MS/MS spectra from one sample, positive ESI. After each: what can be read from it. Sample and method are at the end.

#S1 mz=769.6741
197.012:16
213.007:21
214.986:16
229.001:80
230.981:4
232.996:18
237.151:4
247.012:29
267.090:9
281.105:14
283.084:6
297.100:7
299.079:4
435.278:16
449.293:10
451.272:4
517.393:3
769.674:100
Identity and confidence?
Unknown. It comes off at 67.6 min.

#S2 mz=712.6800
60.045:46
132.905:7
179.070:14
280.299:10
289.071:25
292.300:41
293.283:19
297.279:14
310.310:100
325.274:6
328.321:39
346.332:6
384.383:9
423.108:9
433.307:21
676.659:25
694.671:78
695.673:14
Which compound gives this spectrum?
Likely formula C44H89NO5 ([M+H]+, ion C44H90NO5+). Class: Sphingolipids. It comes off at 67.8 min.
Annotated peaks: 694.671 C44H88NO4+ (H2O lost); 346.332 C20H44NO3+; 328.321 C20H42NO2+; 325.274 C20H37O3+; 310.310 C20H40NO+; 297.279 C19H37O2+; 60.045 C2H6NO+

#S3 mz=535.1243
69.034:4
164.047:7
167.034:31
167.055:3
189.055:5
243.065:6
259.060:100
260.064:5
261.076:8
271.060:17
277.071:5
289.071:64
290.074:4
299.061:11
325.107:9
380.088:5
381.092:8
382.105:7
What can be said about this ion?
Unknown. It comes off at 68.3 min.

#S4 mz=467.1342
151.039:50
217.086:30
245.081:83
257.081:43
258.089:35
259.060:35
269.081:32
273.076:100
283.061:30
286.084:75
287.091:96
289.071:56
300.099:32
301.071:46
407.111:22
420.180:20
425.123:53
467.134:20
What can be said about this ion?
The ion is C25H23O9+. It comes off at 68.6 min.
Annotated peaks: 467.134 C25H23O9+ precursor; 301.071 C16H13O6+; 300.099 C17H16O5+•; 289.071 C15H13O6+; 287.091 C16H15O5+; 286.084 C16H14O5+•; 283.061 C16H11O5+; 273.076 C15H13O5+; 269.081 C16H13O4+; 259.060 C14H11O5+; 258.089 C15H14O4+•; 245.081 C14H13O4+; 217.086 C13H13O3+; 151.039 C8H7O3+

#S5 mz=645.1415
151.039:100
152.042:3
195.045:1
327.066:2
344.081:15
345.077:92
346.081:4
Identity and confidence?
Unassigned. It comes off at 68.8 min.

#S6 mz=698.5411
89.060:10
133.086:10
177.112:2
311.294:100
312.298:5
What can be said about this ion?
Likely formula C36H72O11 ([M+NH4]+, ion C36H76NO11+). Class: Fatty Acyls. It comes off at 62.8 min.
Chance of each structure for C36H72O11 [M+NH4]+: 30% CCCCCCCCCCCCCCCCCC(=O)OCCOCCOCCOCCOCCOCCOCCOCCOCCO; 70% not listed
Annotated peaks: 311.294 C20H39O2+; 133.086 C6H13O3+; 89.060 C4H9O2+

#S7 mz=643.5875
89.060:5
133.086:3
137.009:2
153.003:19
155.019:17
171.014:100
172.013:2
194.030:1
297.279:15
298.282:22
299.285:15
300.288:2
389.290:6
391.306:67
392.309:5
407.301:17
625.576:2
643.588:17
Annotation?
Unassigned. It comes off at 60.4 min.

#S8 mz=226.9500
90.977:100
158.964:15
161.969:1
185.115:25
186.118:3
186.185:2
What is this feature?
Not annotated. It comes off at 67.9 min.

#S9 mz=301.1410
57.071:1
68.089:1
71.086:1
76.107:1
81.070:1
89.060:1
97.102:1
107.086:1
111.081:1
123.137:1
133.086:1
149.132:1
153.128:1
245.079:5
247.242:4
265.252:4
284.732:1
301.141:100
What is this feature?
The ion is C16H22NaO4+. It comes off at 61.3 min.
Chance of each structure for C16H22O4 [M+Na]+: 43% Dibutyl phthalate, CCCCOC(=O)c1ccccc1C(=O)OCCCC; 57% not listed
Annotated peaks: 301.141 C16H22NaO4+ precursor; 245.079 C12H14NaO4+ (C4H8 lost); 153.128 C10H17O+; 149.132 C11H17+; 111.081 C7H11O+; 107.086 C8H11+; 97.102 C7H13+; 81.070 C6H9+; 71.086 C5H11+; 57.071 C4H9+

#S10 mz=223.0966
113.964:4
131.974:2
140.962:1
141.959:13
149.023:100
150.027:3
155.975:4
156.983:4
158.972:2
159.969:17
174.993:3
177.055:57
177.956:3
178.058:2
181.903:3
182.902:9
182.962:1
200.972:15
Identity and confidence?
Best structure, with high confidence: Diethyl phthalate, CCOC(=O)c1ccccc1C(=O)OCC (C12H14O4, [M+H]+). Class: Benzene and substituted derivatives. It comes off at 69.1 min.
Chance of each structure for C12H14O4 [M+H]+: 93% Diethyl phthalate, CCOC(=O)c1ccccc1C(=O)OCC; 7% not listed
Annotated peaks: 177.055 C10H9O3+ (C2H6O lost); 149.023 C8H5O3+ (C4H10O lost)

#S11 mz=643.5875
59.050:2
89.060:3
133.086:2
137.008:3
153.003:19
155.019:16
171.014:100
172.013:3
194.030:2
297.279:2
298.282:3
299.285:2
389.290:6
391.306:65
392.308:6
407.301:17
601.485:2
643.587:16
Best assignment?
No annotation. It comes off at 60.1 min.

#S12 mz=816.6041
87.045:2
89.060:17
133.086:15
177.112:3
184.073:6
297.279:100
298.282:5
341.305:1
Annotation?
Likely formula C41H82O14 ([M+NH4]+, ion C41H86NO14+). It comes off at 59.8 min.
Chance of each structure for C41H82O14 [M+NH4]+: 19% CCCCCCCCCCCCCCCCC(=O)OCCOCCOCCOCCOCCOCCOCCOCCOCCOCCOCCOCCO (in silico); 81% not listed
Annotated peaks: 297.279 C19H37O2+; 133.086 C6H13O3+; 89.060 C4H9O2+

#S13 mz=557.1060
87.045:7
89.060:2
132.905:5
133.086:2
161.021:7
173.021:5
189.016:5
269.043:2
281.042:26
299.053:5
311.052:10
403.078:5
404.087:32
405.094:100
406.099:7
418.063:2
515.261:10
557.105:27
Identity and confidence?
Unknown. It comes off at 67.8 min.

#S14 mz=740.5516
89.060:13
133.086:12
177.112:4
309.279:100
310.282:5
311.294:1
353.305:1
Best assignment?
Likely formula C38H74O12 ([M+NH4]+, ion C38H78NO12+). Class: Fatty Acyls. It comes off at 61.0 min.
Chance of each structure for C38H74O12 [M+NH4]+: 22% CCCCCCCCC=CCCCCCCCC(=O)OCCOCCOCCOCCOCCOCCOCCOCCOCCOCCO (in silico); 78% not listed
Annotated peaks: 309.279 C20H37O2+; 133.086 C6H13O3+; 89.060 C4H9O2+

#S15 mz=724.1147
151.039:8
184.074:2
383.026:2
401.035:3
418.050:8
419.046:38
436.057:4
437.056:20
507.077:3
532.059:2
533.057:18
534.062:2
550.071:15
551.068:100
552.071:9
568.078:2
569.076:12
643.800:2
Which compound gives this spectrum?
No confident match or formula. It comes off at 68.8 min.

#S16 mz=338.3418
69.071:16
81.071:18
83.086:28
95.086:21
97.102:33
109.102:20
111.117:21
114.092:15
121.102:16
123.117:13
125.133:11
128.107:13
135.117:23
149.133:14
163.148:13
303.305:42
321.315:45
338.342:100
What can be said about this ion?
Lipid FA 22:1 amide (C22H43NO, [M+H]+), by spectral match. The chain is known only by its carbons and double bonds. Belongs to fatty acid amide. It comes off at 64.8 min.
Annotated peaks: 338.342 C22H44NO+ precursor; 303.305 C22H39+ (H2O + NH3 lost); 163.148 C12H19+; 149.133 C11H17+; 135.117 C10H15+; 128.107 C7H14NO+; 125.133 C9H17+; 123.117 C9H15+; 121.102 C9H13+; 114.092 C6H12NO+; 111.117 C8H15+; 109.102 C8H13+; 97.102 C7H13+; 95.086 C7H11+; 83.086 C6H11+; 81.071 C6H9+; 69.071 C5H9+

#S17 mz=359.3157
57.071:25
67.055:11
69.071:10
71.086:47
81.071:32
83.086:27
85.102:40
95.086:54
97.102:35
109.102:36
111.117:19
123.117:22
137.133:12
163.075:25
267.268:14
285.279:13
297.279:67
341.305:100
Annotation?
C21H42O4, seen as [M+H]+: MG 18:0. (monoacylglycerol). It comes off at 60.8 min.
Annotated peaks: 341.305 C21H41O3+ (H2O lost); 285.279 C18H37O2+ (C3H6O2 lost); 267.268 C18H35O+ (C3H8O3 lost); 137.133 C10H17+; 123.117 C9H15+; 111.117 C8H15+; 109.102 C8H13+; 97.102 C7H13+; 95.086 C7H11+; 85.102 C6H13+; 83.086 C6H11+; 81.071 C6H9+; 71.086 C5H11+; 69.071 C5H9+; 67.055 C5H7+; 57.071 C4H9+

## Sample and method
Organism or sample type: Aspergillus nidulans
Instrument: Q Exactive
Preparation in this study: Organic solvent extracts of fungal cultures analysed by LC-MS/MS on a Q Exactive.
Strain: FGSC A4
Extract: organic solvent extract
Genotype: rpdA knockdown
Study: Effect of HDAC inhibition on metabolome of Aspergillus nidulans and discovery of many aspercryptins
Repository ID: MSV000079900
